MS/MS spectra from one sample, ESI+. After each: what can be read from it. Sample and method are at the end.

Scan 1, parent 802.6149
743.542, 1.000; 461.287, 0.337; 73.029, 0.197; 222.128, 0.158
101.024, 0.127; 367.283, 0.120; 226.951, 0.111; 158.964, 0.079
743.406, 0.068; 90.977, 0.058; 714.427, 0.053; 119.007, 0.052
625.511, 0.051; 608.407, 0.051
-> Composition C46H85NNaO8+; not identified further. Another ion of the same compound would help confirm this. RT = 468 s.
Annotated peaks: m/z 73.029 C3H5O2+; m/z 101.024 C4H5O3+; m/z 222.128 C16H16N+; m/z 461.287 C25H42NaO6+; m/z 743.542 C43H76NaO8+ (C3H9N lost)

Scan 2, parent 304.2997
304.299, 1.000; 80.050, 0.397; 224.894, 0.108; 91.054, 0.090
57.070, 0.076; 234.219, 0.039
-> Composition C21H38N+; not identified further. RT = 431 s.
Annotated peaks: m/z 57.070 C4H9+; m/z 80.050 C5H6N+; m/z 91.054 C7H7+; m/z 304.299 C21H38N+ (precursor)

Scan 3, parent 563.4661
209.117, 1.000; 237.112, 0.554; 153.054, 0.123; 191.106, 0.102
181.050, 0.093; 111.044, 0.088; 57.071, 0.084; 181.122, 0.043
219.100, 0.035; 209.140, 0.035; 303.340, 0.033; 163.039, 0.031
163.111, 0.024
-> Composition C35H63O5+; not identified further. RT = 428 s.
Annotated peaks: m/z 57.071 C4H9+; m/z 111.044 C6H7O2+; m/z 153.054 C8H9O3+; m/z 181.050 C9H9O4+; m/z 181.122 C11H17O2+; m/z 191.106 C12H15O2+; m/z 209.117 C12H17O3+; m/z 237.112 C13H17O4+

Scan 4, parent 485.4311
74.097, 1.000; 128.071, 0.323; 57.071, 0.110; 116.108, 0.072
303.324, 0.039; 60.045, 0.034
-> Composition C28H57N2O4+; not identified further. Another ion of the same compound would help confirm this. RT = 395 s.
Annotated peaks: m/z 57.071 C4H9+; m/z 74.097 C4H12N+; m/z 116.108 C6H14NO+; m/z 128.071 C6H10NO2+

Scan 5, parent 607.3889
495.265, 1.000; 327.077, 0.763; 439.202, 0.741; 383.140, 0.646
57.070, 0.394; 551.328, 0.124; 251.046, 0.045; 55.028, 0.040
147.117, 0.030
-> C38H56O4P+; most likely C38H55O4P as [M+H]+. No structure assigned. Class: Organic phosphoric acids and derivatives. RT = 458 s.
Chance of each structure for C38H55O4P [M+H]+: CC(C)(C)c1ccc(OP(=O)(Oc2ccc(C(C)(C)C)cc2C(C)(C)C)Oc2ccc(C(C)(C)C)cc2C(C)(C)C)cc1 (in silico): 0.15; (2-tert-butylphenyl) bis(2,4-ditert-butylphenyl) phosphate, CC(C)(C)c1ccc(OP(=O)(Oc2ccccc2C(C)(C)C)Oc2ccc(C(C)(C)C)cc2C(C)(C)C)c(C(C)(C)C)c1: 0.14; other: 0.71
Annotated peaks: m/z 57.070 C4H9+; m/z 251.046 C12H12O4P+; m/z 327.077 C18H16O4P+; m/z 383.140 C22H24O4P+; m/z 439.202 C26H32O4P+; m/z 495.265 C30H40O4P+; m/z 551.328 C34H48O4P+ (C4H8 lost)

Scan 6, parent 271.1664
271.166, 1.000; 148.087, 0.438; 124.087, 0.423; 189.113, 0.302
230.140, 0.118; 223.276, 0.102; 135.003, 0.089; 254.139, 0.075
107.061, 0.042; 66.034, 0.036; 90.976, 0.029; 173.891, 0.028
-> Best ion formula, uncertain: C14H19N6+. RT = 486 s.
Annotated peaks: m/z 66.034 C4H4N+; m/z 107.061 C6H7N2+; m/z 124.087 C6H10N3+; m/z 148.087 C8H10N3+; m/z 189.113 C10H13N4+ (C4H6N2 lost); m/z 230.140 C12H16N5+ (C2H3N lost); m/z 254.139 C14H16N5+ (NH3 lost); m/z 271.166 C14H19N6+ (precursor)

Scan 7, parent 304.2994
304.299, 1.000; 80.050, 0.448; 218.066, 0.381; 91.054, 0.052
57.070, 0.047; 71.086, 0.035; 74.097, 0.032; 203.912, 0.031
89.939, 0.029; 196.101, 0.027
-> Composition C21H38N+; not identified further. RT = 408 s.
Annotated peaks: m/z 57.070 C4H9+; m/z 71.086 C5H11+; m/z 74.097 C4H12N+; m/z 80.050 C5H6N+; m/z 91.054 C7H7+; m/z 304.299 C21H38N+ (precursor)

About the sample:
Organism or sample type: Bacillus subtilis
MS platform: Q Exactive HF
Study design: Bacillus subtilis and Escherichia coli cultures were exposed to a pool of four xenobiotics (sulfamethoxazole, sulfadimethoxine, cyproconazole, asulam) to look for biotransformation products. Samples were taken over a time course, with a control run at each time point.
Preparation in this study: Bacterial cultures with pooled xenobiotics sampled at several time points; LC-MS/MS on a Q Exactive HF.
Time: time point 0
Method: Q Exactive HF
Dataset: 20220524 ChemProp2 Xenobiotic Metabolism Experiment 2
